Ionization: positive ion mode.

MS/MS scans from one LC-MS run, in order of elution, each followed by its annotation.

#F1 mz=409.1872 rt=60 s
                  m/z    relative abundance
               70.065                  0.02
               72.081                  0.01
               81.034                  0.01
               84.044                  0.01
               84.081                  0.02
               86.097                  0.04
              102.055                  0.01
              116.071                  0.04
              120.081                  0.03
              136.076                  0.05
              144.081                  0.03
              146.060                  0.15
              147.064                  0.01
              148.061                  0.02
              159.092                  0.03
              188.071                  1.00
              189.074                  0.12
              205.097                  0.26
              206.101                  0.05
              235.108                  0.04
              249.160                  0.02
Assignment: Composition C22H25N4O4+; not identified further. Likely class: Indoles and derivatives.
Annotated peaks: m/z 136.076 C8H10NO+; m/z 146.060 C9H8NO+; m/z 188.071 C11H10NO2+; m/z 205.097 C11H13N2O2+
Possible structures for C11H12N2O2 [2M+H]+ (probability): Tryptophan, NC(Cc1c[nH]c2ccccc12)C(=O)O, p=0.30; something else, p=0.70

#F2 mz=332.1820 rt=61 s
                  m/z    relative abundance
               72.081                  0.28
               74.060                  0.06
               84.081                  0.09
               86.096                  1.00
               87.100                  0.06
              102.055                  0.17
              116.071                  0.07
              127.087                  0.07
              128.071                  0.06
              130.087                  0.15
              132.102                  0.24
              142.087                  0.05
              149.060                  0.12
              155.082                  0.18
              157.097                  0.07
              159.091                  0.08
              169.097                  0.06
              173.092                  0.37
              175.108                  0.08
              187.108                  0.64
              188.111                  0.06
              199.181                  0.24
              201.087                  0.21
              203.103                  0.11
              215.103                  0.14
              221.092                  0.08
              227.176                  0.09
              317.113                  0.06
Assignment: Ion C14H26N3O6+, likely [M+H]+ of C14H25N3O6; structure open.
Annotated peaks: m/z 72.081 C4H10N+; m/z 74.060 C3H8NO+; m/z 84.081 C5H10N+; m/z 86.096 C5H12N+; m/z 102.055 C4H8NO2+; m/z 116.071 C5H10NO2+; m/z 127.087 C6H11N2O+; m/z 128.071 C6H10NO2+; m/z 130.087 C6H12NO2+; m/z 132.102 C6H14NO2+; m/z 142.087 C7H12NO2+; m/z 149.060 C9H9O2+; m/z 155.082 C7H11N2O2+; m/z 157.097 C7H13N2O2+; m/z 159.091 C10H11N2+; m/z 169.097 C8H13N2O2+; m/z 173.092 C7H13N2O3+; m/z 175.108 C7H15N2O3+; m/z 187.108 C8H15N2O3+; m/z 199.181 C11H23N2O+; m/z 201.087 C8H13N2O4+; m/z 203.103 C8H15N2O4+; m/z 215.103 C9H15N2O4+; m/z 221.092 C11H13N2O3+; m/z 227.176 C12H23N2O2+

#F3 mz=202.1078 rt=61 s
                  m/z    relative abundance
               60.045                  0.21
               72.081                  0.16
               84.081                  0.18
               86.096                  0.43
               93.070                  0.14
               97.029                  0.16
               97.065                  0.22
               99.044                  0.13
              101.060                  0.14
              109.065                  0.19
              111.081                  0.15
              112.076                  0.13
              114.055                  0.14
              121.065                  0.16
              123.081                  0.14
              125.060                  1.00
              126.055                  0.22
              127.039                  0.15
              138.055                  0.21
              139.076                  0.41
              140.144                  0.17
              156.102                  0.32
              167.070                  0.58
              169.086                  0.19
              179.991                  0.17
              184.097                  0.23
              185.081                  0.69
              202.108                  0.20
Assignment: Composition C9H16NO4+; not identified further.
Annotated peaks: m/z 93.070 C7H9+; m/z 97.029 C5H5O2+; m/z 97.065 C6H9O+; m/z 99.044 C5H7O2+; m/z 101.060 C5H9O2+; m/z 109.065 C7H9O+ (C2H7NO3 lost); m/z 111.081 C7H11O+ (C2H5NO3 lost); m/z 121.065 C8H9O+ (CH7NO3 lost); m/z 123.081 C8H11O+ (CH5NO3 lost); m/z 125.060 C7H9O2+ (C2H7NO2 lost); m/z 127.039 C6H7O3+ (C3H9NO lost); m/z 139.076 C8H11O2+ (CH5NO2 lost); m/z 156.102 C8H14NO2+ (CH2O2 lost); m/z 167.070 C9H11O3+ (H2O + NH3 lost); m/z 184.097 C9H14NO3+ (H2O lost); m/z 185.081 C9H13O4+ (NH3 lost); m/z 202.108 precursor
